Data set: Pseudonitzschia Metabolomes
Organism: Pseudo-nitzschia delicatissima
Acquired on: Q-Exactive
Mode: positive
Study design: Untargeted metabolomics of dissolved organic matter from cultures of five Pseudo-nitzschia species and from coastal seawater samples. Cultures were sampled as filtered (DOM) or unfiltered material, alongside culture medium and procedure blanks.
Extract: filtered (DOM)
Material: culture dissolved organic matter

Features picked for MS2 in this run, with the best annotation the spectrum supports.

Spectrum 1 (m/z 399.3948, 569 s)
81.0701 ... 44 C6H9+;
83.0857 ... 52 C6H11+;
93.0698 ... 38;
95.0855 ... 40;
100.1122 ... 582 C6H14N+;
105.0699 ... 41 C8H9+;
109.1011 ... 51 C8H13+;
117.1387 ... 156 C6H17N2+;
121.1012 ... 38;
131.0855 ... 43 C10H11+;
364.3582 ... 74 C24H46NO+ (loss of H2O + NH3);
381.3154 ... 101;
381.3843 ... 999 C24H49N2O+ (loss of H2O);
399.3948 ... 535 precursor
Result: Ion C24H51N2O2+, likely [M+H]+ of C24H50N2O2; structure open. Likely class: Fatty Acyls.
Ranked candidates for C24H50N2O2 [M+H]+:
  0.30 N-(6-aminohexyl)-12-hydroxyoctadecanamide, CCCCCCC(O)CCCCCCCCCCC(=O)NCCCCCCN
  0.04 CCCCCCCCCCCCCCCC(O)CC(=O)NCCCCCCN (in silico)
  0.03 CCCCCCCCC(O)CCCCCCCCC(=O)NCCCCCCN (in silico)
  0.63 none of these

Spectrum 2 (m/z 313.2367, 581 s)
81.0701 ... 189 C6H9+;
83.0858 ... 245 C6H11+;
95.0857 ... 337 C7H11+;
107.0857 ... 177 C8H11+;
109.1013 ... 999 C8H13+;
121.1013 ... 190 C9H13+;
123.1170 ... 360 C9H15+;
135.1170 ... 169 C10H15+;
143.0858 ... 193 C11H11+;
143.1068 ... 182 C8H15O2+;
149.1329 ... 220 C11H17+;
151.1484 ... 188 C11H19+;
227.1434 ... 167;
231.2110 ... 247 C17H27+ (loss of CH6O4)
Result: Ion formula C18H33O4+; adduct and structure open.

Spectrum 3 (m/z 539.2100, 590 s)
81.0699 ... 49 C6H9+;
89.0599 ... 146 C4H9O2+;
103.0752 ... 68 C5H11O2+;
104.1071 ... 52;
121.1012 ... 47 C9H13+;
123.0804 ... 144 C8H11O+;
137.1323 ... 47 C10H17+;
149.0960 ... 52 C10H13O+;
195.0625 ... 210 C8H12NaO4+;
281.0993 ... 440 C12H18NaO6+;
358.3232 ... 54;
367.1362 ... 263 C16H24NaO8+;
453.1741 ... 85;
539.2113 ... 999 precursor
Result: Ion formula C24H36NaO12+; adduct and structure open.

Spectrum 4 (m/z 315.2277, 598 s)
95.0856 ... 51 C7H11+;
109.1013 ... 89 C8H13+;
119.0856 ... 46 C9H11+;
121.1012 ... 59 C9H13+;
136.1122 ... 411 C9H14N+;
137.0962 ... 147 C9H13O+;
149.0599 ... 66 C9H9O2+;
155.1068 ... 284 C9H15O2+;
164.1072 ... 245 C10H14NO+;
182.1177 ... 999 C10H16NO2+;
200.1283 ... 555 C10H18NO3+;
211.1694 ... 84 C13H23O2+;
238.1803 ... 71 C14H24NO2+ (loss of C2H7NO2);
256.1908 ... 443 C14H26NO3+ (loss of C2H5NO)
Result: Ion formula C16H31N2O4+; adduct and structure open.

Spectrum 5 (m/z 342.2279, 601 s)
95.0857 ... 83 C7H11+;
97.0648 ... 187 C6H9O+;
149.0962 ... 183 C10H13O+;
191.1071 ... 149;
201.1637 ... 69 C15H21+;
223.1335 ... 117 C13H19O3+;
229.1590 ... 203 C16H21O+;
247.1695 ... 186 C16H23O2+ (loss of C2H9NO3);
257.1532 ... 88 C17H21O2+ (loss of CH11NO3);
275.1639 ... 422 C17H23O3+ (loss of CH9NO2);
279.1954 ... 999 C17H27O3+ (loss of CH5NO2);
293.1749 ... 228 C17H25O4+ (loss of CH7NO);
311.1849 ... 157 C17H27O5+ (loss of CH5N);
325.2010 ... 222 C18H29O5+ (loss of NH3)
Result: Ion C18H32NO5+, likely [M+NH4]+ of C18H28O5; structure open.

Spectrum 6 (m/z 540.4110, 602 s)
81.0701 ... 105 C6H9+;
83.0856 ... 13;
97.0649 ... 57 C6H9O+;
99.0805 ... 355 C6H11O+;
101.0962 ... 114 C6H13O+;
115.0755 ... 303 C6H11O2+;
117.0911 ... 174 C6H13O2+;
157.1225 ... 999 C9H17O2+;
175.1329 ... 78 C9H19O3+;
215.1645 ... 86 C12H23O3+;
233.1754 ... 32;
447.3492 ... 74;
448.3509 ... 33;
523.3840 ... 24
Result: Ion C27H58NO9+, likely [M+NH4]+ of C27H54O9; structure open. Likely class: Organooxygen compounds.
Ranked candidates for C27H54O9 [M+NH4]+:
  0.20 C=CCOCC(C)OCC(C)OCC(C)OCC(C)OCC(C)OCC(C)OCC(C)OCC(C)O (in silico)
  0.80 none of these

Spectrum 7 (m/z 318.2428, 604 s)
81.0701 ... 210 C6H9+;
119.0858 ... 129 C9H11+;
145.1016 ... 87 C11H13+;
159.1170 ... 705 C12H15+;
176.1069 ... 149 C11H14NO+;
190.1229 ... 81 C12H16NO+;
192.1385 ... 152 C12H18NO+;
204.1386 ... 160 C13H18NO+;
219.1622 ... 93;
220.1701 ... 100 C14H22NO+ (loss of C6H10O);
244.1696 ... 93 C16H22NO+ (loss of C4H10O);
258.1846 ... 99 C17H24NO+ (loss of C3H8O);
300.2321 ... 999 C20H30NO+ (loss of H2O);
318.2421 ... 174 precursor
Result: Ion C20H32NO2+, likely [M+H]+ of C20H31NO2; structure open.

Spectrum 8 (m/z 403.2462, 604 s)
81.0699 ... 5;
121.0630 ... 9;
161.0943 ... 30 C9H14NaO+;
179.0678 ... 12;
233.1151 ... 419 C12H18NaO3+;
273.1461 ... 317 C15H22NaO3+;
353.2093 ... 128;
371.2198 ... 203 C21H32NaO4+ (loss of CH4O);
403.2464 ... 999 precursor
Result: Ion C22H36NaO5+, likely [M+Na]+ of C22H36O5; structure open.

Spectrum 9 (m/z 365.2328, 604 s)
81.0701 ... 36;
93.0701 ... 42 C7H9+;
95.0857 ... 30;
107.0856 ... 45 C8H11+;
109.0648 ... 36;
109.1013 ... 31;
121.1014 ... 32;
123.0806 ... 33;
135.1168 ... 37;
136.0392 ... 26;
291.1953 ... 999 C18H27O3+ (loss of C3H6O2);
309.2055 ... 28;
347.2219 ... 115 C21H31O4+ (loss of H2O);
365.2325 ... 199 precursor
Result: Ion formula C21H33O5+; adduct and structure open.

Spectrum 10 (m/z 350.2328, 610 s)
81.0701 ... 66 C6H9+;
93.0700 ... 49 C7H9+;
105.0700 ... 52 C8H9+;
107.0856 ... 87 C8H11+;
109.1013 ... 44 C8H13+;
117.0548 ... 59 C5H9O3+;
135.0653 ... 81 C5H11O4+;
135.1170 ... 51 C10H15+;
150.0916 ... 264 C9H12NO+;
152.1072 ... 180 C9H14NO+;
162.0916 ... 999 C10H12NO+;
177.1151 ... 80;
332.2226 ... 98 C20H30NO3+ (loss of H2O);
350.2360 ... 227 precursor
Result: Ion formula C20H32NO4+; adduct and structure open.

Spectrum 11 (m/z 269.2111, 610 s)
81.0701 ... 125 C6H9+;
85.1013 ... 78 C6H13+;
95.0857 ... 109 C7H11+;
107.0857 ... 53 C8H11+;
109.1013 ... 84 C8H13+;
113.0962 ... 96 C7H13O+;
121.1013 ... 81 C9H13+;
123.1169 ... 62 C9H15+;
125.0962 ... 148 C8H13O+;
135.1169 ... 56 C10H15+;
141.1274 ... 164 C9H17O+;
155.1069 ... 999 C9H15O2+;
223.2060 ... 169 C15H27O+ (loss of CH2O2);
251.2008 ... 155 C16H27O2+ (loss of H2O)
Result: Ion formula C16H29O3+; adduct and structure open.

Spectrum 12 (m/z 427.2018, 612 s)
89.0598 ... 101;
95.0492 ... 62 C6H7O+;
105.0336 ... 512 C7H5O+;
133.0861 ... 70;
263.1543 ... 371 C18H19N2+;
305.1646 ... 455 C20H21N2O+;
307.1437 ... 239 C19H19N2O2+;
322.1678 ... 405 C20H22N2O2+•;
325.1334 ... 315 C22H17N2O+;
349.1344 ... 87 C24H17N2O+ (loss of C3H10O2);
367.1445 ... 999 C24H19N2O2+ (loss of C3H8O);
385.1544 ... 263 C24H21N2O3+ (loss of C3H6);
385.1939 ... 109;
427.2016 ... 221 precursor
Result: Ion C27H27N2O3+, likely [M+H]+ of C27H26N2O3; structure open.

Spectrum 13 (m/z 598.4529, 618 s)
81.0702 ... 125 C6H9+;
89.0601 ... 36;
97.0648 ... 67 C6H9O+;
99.0806 ... 339 C6H11O+;
101.0963 ... 125 C6H13O+;
115.0755 ... 334 C6H11O2+;
117.0913 ... 196 C6H13O2+;
133.0858 ... 34;
157.1226 ... 999 C9H17O2+;
159.1385 ... 30;
175.1328 ... 132 C9H19O3+;
215.1649 ... 118 C12H23O3+;
242.2844 ... 206 C16H36N+;
447.3467 ... 100
Result: Ion formula C30H64NO10+; adduct and structure open. Likely class: Organooxygen compounds.

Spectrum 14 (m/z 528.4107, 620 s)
85.1014 ... 237 C6H13+;
87.0442 ... 42 C4H7O2+;
89.0598 ... 999 C4H9O2+;
103.0755 ... 61 C5H11O2+;
117.0910 ... 89 C6H13O2+;
133.0860 ... 591 C6H13O3+;
161.1174 ... 34;
177.1124 ... 204 C8H17O4+;
229.2158 ... 89 C14H29O2+;
273.2427 ... 48 C16H33O3+;
283.1746 ... 33;
371.2284 ... 75 C16H35O9+;
447.3481 ... 72;
511.3849 ... 151 C26H55O9+ (loss of NH3)
Result: Ion C26H58NO9+, likely [M+NH4]+ of C26H54O9; structure open. Likely class: Organooxygen compounds.
Ranked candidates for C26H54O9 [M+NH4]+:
  0.46 CCCCCCCCCCOCCOCCOCCOCCOCCOCCOCCOCCO
  0.05 CC(C)CCCCCCCOCCOCCOCCOCCOCCOCCOCCOCCO
  0.49 none of these

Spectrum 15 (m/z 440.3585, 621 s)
83.0858 ... 30;
85.1014 ... 227 C6H13+;
89.0598 ... 999 C4H9O2+;
107.0704 ... 33;
117.0911 ... 32;
133.0861 ... 549 C6H13O3+;
141.1640 ... 34;
177.1124 ... 177 C8H17O4+;
185.1902 ... 34;
229.2166 ... 99 C14H29O2+;
239.1493 ... 31;
273.2428 ... 38;
283.1749 ... 174 C12H27O7+;
423.3324 ... 230 C22H47O7+ (loss of NH3)
Result: Ion C22H50NO7+, likely [M+NH4]+ of C22H46O7; structure open. Likely class: Organooxygen compounds.
Ranked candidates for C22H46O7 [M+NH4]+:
  0.45 CCCCCCCCCCOCCOCCOCCOCCOCCOCCO
  0.06 CC(C)CCCCCCCOCCOCCOCCOCCOCCOCCO
  0.49 none of these

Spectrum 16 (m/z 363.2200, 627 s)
77.0059 ... 25;
85.1014 ... 349 C6H13+;
90.9768 ... 153;
99.1168 ... 46 C7H15+;
105.0006 ... 999 C3H5O2S+;
113.1324 ... 26;
123.0112 ... 33;
149.0236 ... 26;
158.9641 ... 71;
163.0757 ... 27;
177.0218 ... 256 C6H9O4S+;
195.0328 ... 40;
241.2164 ... 30;
305.2088 ... 42
Result: Ion C18H35O5S+, likely [M+H]+ of C18H34O5S; structure open. Likely class: Carboxylic acids and derivatives.
Ranked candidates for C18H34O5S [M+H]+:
  0.12 CCCCCCCCCCCCOC(=O)CCS(=O)CCC(=O)O (in silico)
  0.88 none of these

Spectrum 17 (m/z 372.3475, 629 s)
81.0701 ... 573 C6H9+;
83.0857 ... 737 C6H11+;
95.0855 ... 573 C7H11+;
97.1013 ... 999 C7H13+;
109.1015 ... 476 C8H13+;
111.1170 ... 532 C8H15+;
121.1013 ... 298 C9H13+;
123.1170 ... 385 C9H15+;
175.0159 ... 444;
231.0785 ... 751;
287.1422 ... 336;
319.2969 ... 472;
331.1878 ... 455;
355.3225 ... 304 C22H43O3+ (loss of NH3)
Result: Ion formula C22H46NO3+; adduct and structure open.

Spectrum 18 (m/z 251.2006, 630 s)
81.0701 ... 157 C6H9+;
83.0858 ... 205 C6H11+;
95.0857 ... 196 C7H11+;
107.0857 ... 99 C8H11+;
109.1013 ... 149 C8H13+;
121.1012 ... 120 C9H13+;
135.1168 ... 147 C10H15+;
137.0599 ... 106 C8H9O2+;
138.0550 ... 151;
139.0599 ... 108;
139.0755 ... 791 C8H11O2+;
191.1799 ... 164 C14H23+ (loss of C2H4O2);
195.1382 ... 999 C12H19O2+ (loss of C4H8);
251.2026 ... 312 precursor
Result: Ion C16H27O2+, likely [M+H]+ of C16H26O2; structure open.

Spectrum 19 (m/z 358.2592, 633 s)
84.0446 ... 149 C4H6NO+;
100.0394 ... 232 C4H6NO2+;
102.0551 ... 535 C4H8NO2+;
126.0551 ... 77 C6H8NO2+;
154.0501 ... 161 C7H8NO3+;
156.1023 ... 57 C8H14NO2+;
158.1178 ... 421 C8H16NO2+;
172.0607 ... 999 C7H10NO4+;
214.1805 ... 84 C12H24NO2+;
218.1391 ... 204 C10H20NO4+;
228.1234 ... 456 C11H18NO4+;
246.1338 ... 97 C11H20NO5+;
284.1856 ... 168 C15H26NO4+ (loss of C4H10O);
330.2638 ... 73 C18H36NO4+ (loss of CO)
Result: Ion C19H36NO5+, likely [M+H]+ of C19H35NO5; structure open. Likely class: Carboxylic acids and derivatives.

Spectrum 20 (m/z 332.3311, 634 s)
81.0702 ... 6;
91.0543 ... 388 C7H7+;
119.0856 ... 11;
159.1172 ... 15;
240.2689 ... 240 C16H34N+ (loss of C7H8);
300.2322 ... 21;
332.3314 ... 999 precursor
Result: Ion formula C23H42N+; adduct and structure open.

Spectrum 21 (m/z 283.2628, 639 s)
81.0701 ... 831 C6H9+;
83.0857 ... 892 C6H11+;
85.1014 ... 595 C6H13+;
95.0856 ... 999 C7H11+;
97.1013 ... 887 C7H13+;
107.0856 ... 527 C8H11+;
109.1013 ... 586 C8H13+;
121.1013 ... 777 C9H13+;
135.1170 ... 855 C10H15+;
149.1327 ... 758 C11H17+;
163.1484 ... 548;
242.2844 ... 552;
247.2423 ... 872 C18H31+ (loss of 2 H2O);
265.2527 ... 555 C18H33O+ (loss of H2O)
Result: Ion formula C18H35O2+; adduct and structure open.

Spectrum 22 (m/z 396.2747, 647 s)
81.0701 ... 64 C6H9+;
125.0598 ... 84 C7H9O2+;
134.0602 ... 340 C8H8NO+;
150.0915 ... 64 C9H12NO+;
160.0759 ... 147 C10H10NO+;
162.0915 ... 116 C10H12NO+;
176.1072 ... 169 C11H14NO+;
180.1021 ... 305 C10H14NO2+;
258.1849 ... 61;
290.2115 ... 347 C18H28NO2+;
314.2111 ... 192 C20H28NO2+ (loss of C2H10O3);
346.2383 ... 999 C21H32NO3+ (loss of CH6O2);
364.2487 ... 193 C21H34NO4+ (loss of CH4O);
378.2648 ... 79 C22H36NO4+ (loss of H2O)
Result: Ion C22H38NO5+, likely [M+H]+ of C22H37NO5; structure open.

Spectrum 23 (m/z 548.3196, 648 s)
188.1436 ... 50 C13H18N+;
189.1276 ... 36 C13H17O+;
207.1381 ... 72 C13H19O2+;
216.1386 ... 70 C14H18NO+;
234.1491 ... 305 C14H20NO2+;
252.1598 ... 67 C14H22NO3+;
280.1543 ... 44 C15H22NO4+;
294.1698 ... 66 C16H24NO4+;
312.1802 ... 54 C16H26NO5+;
316.1520 ... 44 C16H23NNaO4+;
376.1737 ... 76 C18H27NNaO6+;
428.2772 ... 51 C24H39NNaO4+;
488.2988 ... 230 C26H43NNaO6+ (loss of C2H4O2);
548.3197 ... 999 precursor
Result: Ion C28H47NNaO8+, likely [M+Na]+ of C28H47NO8; structure open. Likely class: Carboxylic acids and derivatives.

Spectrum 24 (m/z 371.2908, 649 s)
93.0701 ... 20;
95.0856 ... 48 C7H11+;
109.1013 ... 71 C8H13+;
119.0857 ... 42 C9H11+;
121.1013 ... 50 C9H13+;
136.1122 ... 358 C9H14N+;
137.0962 ... 130 C9H13O+;
155.1069 ... 343 C9H15O2+;
164.1072 ... 224 C10H14NO+;
182.1178 ... 809 C10H16NO2+;
200.1283 ... 999 C10H18NO3+;
224.1288 ... 17;
242.1389 ... 115 C12H20NO4+;
312.2529 ... 96 C18H34NO3+ (loss of C2H5NO)
Result: Ion formula C20H39N2O4+; adduct and structure open.

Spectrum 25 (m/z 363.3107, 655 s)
83.0857 ... 13;
85.1013 ... 163 C6H13+;
89.0598 ... 999;
90.9769 ... 15;
97.1013 ... 24;
99.1168 ... 18;
107.0705 ... 74 C4H11O3+;
111.1170 ... 17;
133.0860 ... 378;
151.0967 ... 58 C6H15O4+;
177.1124 ... 68;
195.1229 ... 205 C8H19O5+;
251.0464 ... 14;
363.3108 ... 77 precursor
Result: Ion formula C20H43O5+; adduct and structure open. Likely class: Organooxygen compounds.

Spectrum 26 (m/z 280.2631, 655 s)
81.0701 ... 877 C6H9+;
83.0857 ... 531 C6H11+;
95.0856 ... 999 C7H11+;
97.1012 ... 500 C7H13+;
107.0856 ... 274 C8H11+;
109.1013 ... 700 C8H13+;
121.1012 ... 304 C9H13+;
123.1168 ... 332 C9H15+;
133.1014 ... 320 C10H13+;
135.1169 ... 263 C10H15+;
147.1167 ... 373 C11H15+;
245.2265 ... 907 C18H29+ (loss of H2O + NH3);
263.2370 ... 998 C18H31O+ (loss of NH3);
280.2632 ... 686 precursor
Result: Ion formula C18H34NO+; adduct and structure open. Likely class: Fatty Acyls.

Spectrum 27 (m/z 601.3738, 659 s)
83.0494 ... 151 C5H7O+;
101.0599 ... 77 C5H9O2+;
107.0492 ... 270 C7H7O+;
149.0600 ... 170 C9H9O2+;
159.0808 ... 38;
161.0810 ... 78 C7H13O4+;
163.1120 ... 482 C11H15O+;
219.1747 ... 70 C15H23O+;
267.1227 ... 999 C14H19O5+;
323.1855 ... 758 C18H27O5+;
415.1759 ... 359 C23H27O7+;
433.1862 ... 50 C23H29O8+;
471.2380 ... 186 C27H35O7+;
527.3006 ... 196 C31H43O7+ (loss of C4H10O)
Result: Tentative composition C35H53O8+.
Ranked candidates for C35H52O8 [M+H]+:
  0.16 CC(C)(C)c1cc(CCC(=O)OCC(CO)(CO)COC(=O)CCc2cc(C(C)(C)C)c(O)c(C(C)(C)C)c2)ccc1O (in silico)
  0.84 none of these

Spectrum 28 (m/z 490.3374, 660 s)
95.0856 ... 39;
121.0650 ... 87 C8H9O+;
139.0755 ... 343 C8H11O2+;
163.0756 ... 67 C10H11O2+;
167.0705 ... 248 C9H11O3+;
185.0811 ... 999 C9H13O4+;
191.1067 ... 39;
209.0811 ... 41 C11H13O4+;
227.0918 ... 38;
241.1437 ... 160 C13H21O4+;
251.1279 ... 33;
265.1436 ... 66 C15H21O4+;
297.1336 ... 38;
301.1644 ... 33
Result: Ion C25H48NO8+, likely [M+NH4]+ of C25H44O8; structure open. Likely class: Carboxylic acids and derivatives.

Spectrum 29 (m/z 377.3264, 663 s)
85.1014 ... 95 C6H13+;
89.0598 ... 999;
97.1015 ... 16;
107.0703 ... 89 C4H11O3+;
123.0805 ... 53 C8H11O+;
130.0864 ... 17;
133.0860 ... 457;
151.0967 ... 149 C6H15O4+;
152.1003 ... 28;
177.1124 ... 93;
185.1539 ... 24;
186.1574 ... 20;
195.1228 ... 483 C8H19O5+
Result: Ion C21H45O5+, likely [M+H]+ of C21H44O5; structure open.
Ranked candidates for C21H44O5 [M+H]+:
  0.46 2-[2-[2-(2-tridecoxyethoxy)ethoxy]ethoxy]ethanol, CCCCCCCCCCCCCOCCOCCOCCOCCO
  0.03 2-[2-[2-[2-(11-methyldodecoxy)ethoxy]ethoxy]ethoxy]ethanol, CC(C)CCCCCCCCCCOCCOCCOCCOCCO
  0.51 none of these

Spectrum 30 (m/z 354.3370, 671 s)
81.0701 ... 544 C6H9+;
83.0857 ... 733 C6H11+;
95.0157 ... 329;
95.0857 ... 707 C7H11+;
97.1013 ... 999 C7H13+;
103.0754 ... 512 C5H11O2+;
109.1013 ... 269 C8H13+;
111.1168 ... 520 C8H15+;
117.0731 ... 211;
125.1327 ... 257 C9H17+;
131.0888 ... 234;
301.2886 ... 288 C22H37+ (loss of 2 H2O + NH3);
319.2993 ... 539 C22H39O+ (loss of H2O + NH3);
354.3373 ... 598 precursor
Result: Ion formula C22H44NO2+; adduct and structure open.
